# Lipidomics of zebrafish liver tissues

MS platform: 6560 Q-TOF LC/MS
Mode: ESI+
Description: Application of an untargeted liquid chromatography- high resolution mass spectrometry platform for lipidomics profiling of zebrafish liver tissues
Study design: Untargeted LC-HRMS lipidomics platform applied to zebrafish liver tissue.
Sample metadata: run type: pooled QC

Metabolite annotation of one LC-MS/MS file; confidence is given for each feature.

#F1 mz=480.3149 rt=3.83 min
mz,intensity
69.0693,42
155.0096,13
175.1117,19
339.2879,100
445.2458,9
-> Fragments are those of a lysophosphatidylethanolamine. Mass fits LPE 18:1, C23H46NO7P, as [M+H]+. The chain is known only by its carbons and double bonds.
Peak assignments: 339.2879 C21H39O3+; 175.1117 C12H15O+; 155.0096 C3H8O5P+; 69.0693 C5H9+

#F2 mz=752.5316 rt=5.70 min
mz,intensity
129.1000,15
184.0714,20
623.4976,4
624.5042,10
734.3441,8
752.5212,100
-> phosphatidylcholine; PC 34:5; C42H74NO8P; [M+H]+.

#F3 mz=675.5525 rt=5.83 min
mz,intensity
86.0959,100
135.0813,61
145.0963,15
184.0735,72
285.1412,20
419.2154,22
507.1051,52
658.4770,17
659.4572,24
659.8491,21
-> Lipid: SM 32:1;O2 (C37H75N2O6P, [M+H]+).
Peak assignments: 184.0735 C5H15NO4P+; 145.0963 C6H13N2O2+; 135.0813 C9H11O+; 86.0959 C5H12N+

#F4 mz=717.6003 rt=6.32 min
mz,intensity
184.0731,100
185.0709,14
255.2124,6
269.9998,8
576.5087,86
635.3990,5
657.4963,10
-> SM 35:1;O2, C40H81N2O6P, [M+H]+; sphingomyelin by its class-specific fragments.
Peak assignments: 576.5087 C33H71NO4P+; 185.0709 C11H9N2O+; 184.0731 C5H15NO4P+

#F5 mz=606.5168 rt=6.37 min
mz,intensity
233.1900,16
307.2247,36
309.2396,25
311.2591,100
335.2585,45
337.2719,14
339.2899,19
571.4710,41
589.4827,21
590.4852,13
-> Lipid: DG 34:4 (C37H64O5, [M+NH4]+). Sum composition; the individual chains are not resolved.
Peak assignments: 589.4827 C37H65O5+ (NH3 lost); 571.4710 C37H63O4+ (H2O + NH3 lost); 339.2899 C21H39O3+; 337.2719 C21H37O3+; 335.2585 C21H35O3+; 311.2591 C19H35O3+; 307.2247 C19H31O3+; 233.1900 C16H25O+

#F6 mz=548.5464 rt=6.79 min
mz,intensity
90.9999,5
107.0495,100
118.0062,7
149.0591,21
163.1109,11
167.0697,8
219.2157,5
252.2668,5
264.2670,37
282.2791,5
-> Cer 18:1;O2/18:0, C36H71NO3, [M+H-H2O]+; ceramide by its class-specific fragments.
Peak assignments: 282.2791 C18H36NO+; 264.2670 C18H34N+; 252.2668 C17H34N+; 163.1109 C11H15O+; 107.0495 C7H7O+

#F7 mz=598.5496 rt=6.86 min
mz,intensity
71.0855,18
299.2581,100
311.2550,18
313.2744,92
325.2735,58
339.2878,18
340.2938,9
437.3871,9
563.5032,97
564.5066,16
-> C36H72NO5+; most likely C36H68O5 as [M+NH4]+. No structure assigned. Likely class: Glycerolipids.
Peak assignments: 563.5032 C36H67O4+ (H2O + NH3 lost); 339.2878 C21H39O3+; 325.2735 C20H37O3+; 313.2744 C19H37O3+; 299.2581 C18H35O3+; 71.0855 C5H11+

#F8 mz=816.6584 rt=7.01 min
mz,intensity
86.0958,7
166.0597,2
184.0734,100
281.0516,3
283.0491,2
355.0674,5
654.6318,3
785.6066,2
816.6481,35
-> [M+H]+ of PC 38:1, C46H90NO8P (rule-based lipid annotation).
Peak assignments: 816.6481 C46H91NO8P+ precursor; 184.0734 C5H15NO4P+; 86.0958 C5H12N+

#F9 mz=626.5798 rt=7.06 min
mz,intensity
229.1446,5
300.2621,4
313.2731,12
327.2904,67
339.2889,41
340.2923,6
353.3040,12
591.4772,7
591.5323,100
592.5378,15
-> Head-group and chain ions give diacylglycerol: DG 17:0_18:1, C38H72O5, [M+NH4]+.
Peak assignments: 591.5323 C38H71O4+ (H2O + NH3 lost); 353.3040 C22H41O3+; 339.2889 C21H39O3+; 327.2904 C20H39O3+; 313.2731 C19H37O3+; 229.1446 C12H21O4+

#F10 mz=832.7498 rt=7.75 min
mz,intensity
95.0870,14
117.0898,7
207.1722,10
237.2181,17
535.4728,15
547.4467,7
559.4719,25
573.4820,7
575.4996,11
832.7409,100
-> Lipid: TG 49:3 (C52H94O6, [M+NH4]+).
Peak assignments: 832.7409 C52H98NO6+ precursor; 575.4996 C37H67O4+; 559.4719 C36H63O4+; 535.4728 C34H63O4+; 117.0898 C6H13O2+

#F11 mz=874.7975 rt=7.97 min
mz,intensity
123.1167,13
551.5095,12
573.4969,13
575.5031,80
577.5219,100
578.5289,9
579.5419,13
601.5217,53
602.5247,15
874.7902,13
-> [M+NH4]+ of TG 52:3, C55H100O6 (rule-based lipid annotation).
Peak assignments: 874.7902 C55H104NO6+ precursor; 601.5217 C39H69O4+; 577.5219 C37H69O4+; 575.5031 C37H67O4+; 123.1167 C9H15+

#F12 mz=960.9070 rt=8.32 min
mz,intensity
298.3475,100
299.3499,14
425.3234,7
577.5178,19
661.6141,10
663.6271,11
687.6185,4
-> Ion formula C61H118NO6+; adduct and structure open. Likely class: Glycerolipids.
Peak assignments: 663.6271 C43H83O4+; 661.6141 C43H81O4+; 577.5178 C37H69O4+; 425.3234 C25H45O5+; 298.3475 C20H44N+

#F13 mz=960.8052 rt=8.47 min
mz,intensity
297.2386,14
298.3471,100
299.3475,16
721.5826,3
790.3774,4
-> Unknown.

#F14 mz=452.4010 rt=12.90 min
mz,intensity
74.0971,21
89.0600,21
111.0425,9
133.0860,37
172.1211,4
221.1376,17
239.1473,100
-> Ion formula C24H54NO6+; adduct and structure open. Likely class: Organooxygen compounds.
Peak assignments: 239.1473 C10H23O6+
